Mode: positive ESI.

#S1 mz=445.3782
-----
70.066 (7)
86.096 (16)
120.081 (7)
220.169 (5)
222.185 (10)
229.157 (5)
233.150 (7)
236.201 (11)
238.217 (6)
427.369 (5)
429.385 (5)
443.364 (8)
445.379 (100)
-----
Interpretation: Ion C28H49N2O2+, likely [M+H]+ of C28H48N2O2; structure open. Confidence 0.75. Eluted at 308 s.
Peaks:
445.379: C28H49N2O2+ precursor
427.369: C28H47N2O+
238.217: C15H28NO+
236.201: C15H26NO+
229.157: C16H21O+
222.185: C14H24NO+
220.169: C14H22NO+
86.096: C5H12N+
70.066: C4H8N+

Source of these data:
Sample origin: Xestospongia (sponge)
Study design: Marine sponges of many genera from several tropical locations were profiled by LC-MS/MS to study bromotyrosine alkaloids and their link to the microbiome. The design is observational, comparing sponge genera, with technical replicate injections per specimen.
Material: frozen sponge tissue
Extract: dichloromethane-methanol (1:1)
Setting: Solomon Islands
Method: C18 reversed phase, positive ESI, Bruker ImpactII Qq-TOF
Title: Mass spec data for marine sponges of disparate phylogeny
Tags: Marine sponge, Natural products
